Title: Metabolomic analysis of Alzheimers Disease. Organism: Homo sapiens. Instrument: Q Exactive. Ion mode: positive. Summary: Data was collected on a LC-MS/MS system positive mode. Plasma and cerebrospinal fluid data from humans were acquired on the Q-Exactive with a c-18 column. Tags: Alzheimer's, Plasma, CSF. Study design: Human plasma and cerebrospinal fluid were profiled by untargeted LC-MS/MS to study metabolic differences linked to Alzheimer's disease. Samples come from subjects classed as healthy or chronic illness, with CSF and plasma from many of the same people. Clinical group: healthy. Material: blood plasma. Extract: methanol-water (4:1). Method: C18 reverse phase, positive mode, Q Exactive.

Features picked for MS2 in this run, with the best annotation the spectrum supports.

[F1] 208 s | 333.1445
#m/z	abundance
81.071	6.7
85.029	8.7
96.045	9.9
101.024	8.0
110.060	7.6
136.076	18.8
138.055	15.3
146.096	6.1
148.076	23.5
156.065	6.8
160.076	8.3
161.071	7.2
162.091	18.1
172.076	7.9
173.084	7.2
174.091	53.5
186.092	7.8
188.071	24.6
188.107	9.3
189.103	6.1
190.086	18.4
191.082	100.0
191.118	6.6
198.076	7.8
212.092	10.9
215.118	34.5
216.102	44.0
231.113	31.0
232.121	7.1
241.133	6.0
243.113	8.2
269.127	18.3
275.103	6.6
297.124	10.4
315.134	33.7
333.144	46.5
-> Ion C17H21N2O5+, likely [M+H]+ of C17H20N2O5; structure open. Confidence 0.87.
Fragment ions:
333.144 = C17H21N2O5+ precursor
315.134 = C17H19N2O4+ (H2O lost)
297.124 = C17H17N2O3+ (2 H2O lost)
275.103 = C14H15N2O4+ (C3H6O lost)
269.127 = C13H19NO5+•
243.113 = C14H15N2O2+ (C3H6O3 lost)
241.133 = C15H17N2O+ (C2H4O4 lost)
231.113 = C13H15N2O2+ (C4H6O3 lost)
216.102 = C13H14NO2+ (C4H7NO3 lost)
215.118 = C13H15N2O+ (C4H6O4 lost)
212.092 = C10H14NO4+ (C7H7NO lost)
198.076 = C9H12NO4+ (C8H9NO lost)
191.118 = C11H15N2O+ (C6H6O4 lost)
191.082 = C10H11N2O2+ (C7H10O3 lost)
190.086 = C11H12NO2+ (C6H9NO3 lost)
189.103 = C11H13N2O+ (C6H8O4 lost)
188.107 = C12H14NO+ (C5H7NO4 lost)
188.071 = C11H10NO2+ (C6H11NO3 lost)
186.092 = C12H12NO+ (C5H9NO4 lost)
174.091 = C11H12NO+ (C6H9NO4 lost)
172.076 = C11H10NO+ (C6H11NO4 lost)
162.091 = C10H12NO+ (C7H9NO4 lost)
161.071 = C9H9N2O+ (C8H12O4 lost)
160.076 = C10H10NO+ (C7H11NO4 lost)
156.065 = C7H10NO3+ (C10H11NO2 lost)
148.076 = C9H10NO+ (C8H11NO4 lost)
146.096 = C10H12N+ (C7H9NO5 lost)
138.055 = C7H8NO2+ (C10H13NO3 lost)
136.076 = C8H10NO+ (C9H11NO4 lost)
110.060 = C6H8NO+
101.024 = C4H5O3+
96.045 = C5H6NO+
85.029 = C4H5O2+
81.071 = C6H9+

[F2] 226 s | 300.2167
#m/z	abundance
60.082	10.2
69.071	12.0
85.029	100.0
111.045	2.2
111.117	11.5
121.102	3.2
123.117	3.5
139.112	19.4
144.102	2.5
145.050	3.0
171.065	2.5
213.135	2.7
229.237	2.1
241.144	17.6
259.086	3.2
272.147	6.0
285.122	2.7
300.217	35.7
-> [M+H]+ of CAR 9:1, C16H29NO4 (rule-based lipid annotation). The chain is known only by its carbons and double bonds.
Fragment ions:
300.217 = C16H30NO4+ precursor
241.144 = C13H21O4+ (C3H9N lost)
139.112 = C9H15O+ (C7H15NO3 lost)
111.117 = C8H15+ (C8H15NO4 lost)
85.029 = C4H5O2+
69.071 = C5H9+
60.082 = C3H10N+

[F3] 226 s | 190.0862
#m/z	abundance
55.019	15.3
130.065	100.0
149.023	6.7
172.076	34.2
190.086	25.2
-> Ion C11H12NO2+, likely [M+H]+ of C11H11NO2; structure open. Class: Indoles and derivatives. Confidence 0.98.
Possible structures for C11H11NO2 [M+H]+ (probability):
Indole-3-propionic acid, O=C(O)CCc1c[nH]c2ccccc12 0.44
something else 0.56
Fragment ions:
190.086 = C11H12NO2+ precursor
172.076 = C11H10NO+ (H2O lost)
130.065 = C9H8N+ (C2H4O2 lost)
55.019 = C3H3O+ (C8H9NO lost)

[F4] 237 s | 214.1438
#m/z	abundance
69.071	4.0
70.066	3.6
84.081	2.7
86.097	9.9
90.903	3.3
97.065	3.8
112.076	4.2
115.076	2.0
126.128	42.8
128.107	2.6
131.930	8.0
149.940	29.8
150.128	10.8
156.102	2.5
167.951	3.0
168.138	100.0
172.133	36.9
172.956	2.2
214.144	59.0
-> Ion C11H20NO3+, likely [M+H]+ of C11H19NO3; structure open. Class: Carboxylic acids and derivatives. Confidence 0.96.
Possible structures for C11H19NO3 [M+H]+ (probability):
4-methyl-2-[[(Z)-4-oxopent-2-en-2-yl]amino]pentanoic acid, CC(=O)C=C(C)NC(CC(C)C)C(=O)O 0.30
CCC(C)C(NC(C)=CC(C)=O)C(=O)O (in silico) 0.03
something else 0.67
Fragment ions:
214.144 = C11H20NO3+ precursor
172.133 = C9H18NO2+ (C2H2O lost)
168.138 = C10H18NO+ (CH2O2 lost)
150.128 = C10H16N+ (CH2O2 + H2O lost)
126.128 = C8H16N+ (C3H4O3 lost)
112.076 = C6H10NO+ (C5H10O2 lost)
86.097 = C5H12N+ (C6H8O3 lost)
69.071 = C5H9+ (C6H11NO3 lost)

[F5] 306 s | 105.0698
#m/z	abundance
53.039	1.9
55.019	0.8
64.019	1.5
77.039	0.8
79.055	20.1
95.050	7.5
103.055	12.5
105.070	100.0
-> The ion is C8H9+. Confidence 1.00.
Fragment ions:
105.070 = C8H9+ precursor
79.055 = C6H7+ (C2H2 lost)
53.039 = C4H5+ (C4H4 lost)

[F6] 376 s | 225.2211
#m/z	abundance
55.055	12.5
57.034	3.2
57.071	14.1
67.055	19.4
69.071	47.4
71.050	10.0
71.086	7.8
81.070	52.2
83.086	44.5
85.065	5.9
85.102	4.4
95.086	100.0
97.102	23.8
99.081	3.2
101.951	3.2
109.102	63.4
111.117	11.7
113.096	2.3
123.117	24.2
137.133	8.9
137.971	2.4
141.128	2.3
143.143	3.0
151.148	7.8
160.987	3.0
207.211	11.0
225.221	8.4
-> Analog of FOH 18:2; mass difference -42.0470, -C3H6. So [M+H]+ of C15H28O. Probably C3H6 fewer (shorter chain); the site is not known.
Fragment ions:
225.221 = C15H29O+ precursor
207.211 = C15H27+ (H2O lost)
137.133 = C10H17+ (C5H12O lost)
123.117 = C9H15+ (C6H14O lost)
111.117 = C8H15+ (C7H14O lost)
109.102 = C8H13+ (C7H16O lost)
97.102 = C7H13+ (C8H16O lost)
95.086 = C7H11+ (C8H18O lost)
85.102 = C6H13+ (C9H16O lost)
83.086 = C6H11+ (C9H18O lost)
81.070 = C6H9+ (C9H20O lost)
71.086 = C5H11+ (C10H18O lost)
71.050 = C4H7O+ (C11H22 lost)
69.071 = C5H9+ (C10H20O lost)
67.055 = C5H7+ (C10H22O lost)
57.071 = C4H9+ (C11H20O lost)
55.055 = C4H7+ (C11H22O lost)

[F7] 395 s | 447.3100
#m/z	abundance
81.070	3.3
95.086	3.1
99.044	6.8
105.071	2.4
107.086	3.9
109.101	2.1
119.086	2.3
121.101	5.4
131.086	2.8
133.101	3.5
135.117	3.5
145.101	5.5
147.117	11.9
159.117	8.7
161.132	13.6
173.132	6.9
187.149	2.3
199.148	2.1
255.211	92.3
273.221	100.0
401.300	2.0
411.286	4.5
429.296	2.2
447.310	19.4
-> The ion is C27H43O5+. Confidence 1.00.
Fragment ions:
447.310 = C27H43O5+ precursor
273.221 = C19H29O+ (C8H14O4 lost)
255.211 = C19H27+ (C8H16O5 lost)
173.132 = C13H17+
161.132 = C12H17+
159.117 = C12H15+
147.117 = C11H15+
145.101 = C11H13+
121.101 = C9H13+
99.044 = C5H7O2+

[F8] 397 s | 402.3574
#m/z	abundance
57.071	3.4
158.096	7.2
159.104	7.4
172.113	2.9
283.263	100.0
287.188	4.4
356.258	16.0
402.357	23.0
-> The ion is C23H48NO4+. Confidence 0.97.
Possible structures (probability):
2-hexadecanoyloxyethyl-bis(2-hydroxyethyl)-methylazanium, CCCCCCCCCCCCCCCC(=O)OCC[N+](C)(CCO)CCO as [M]+ 0.45
2-(2-prop-2-enoxyethoxy)ethyl hexadecanoate, C=CCOCCOCCOC(=O)CCCCCCCCCCCCCCC as [M+NH4]+ 0.05
2-[2-[2-(methylamino)ethoxy]ethoxy]ethyl hexadecanoate, CCCCCCCCCCCCCCCC(=O)OCCOCCOCCNC as [M+H]+ 0.05
something else 0.45
Fragment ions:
402.357 = C23H48NO4+ precursor
283.263 = C18H35O2+ (C5H13NO2 lost)
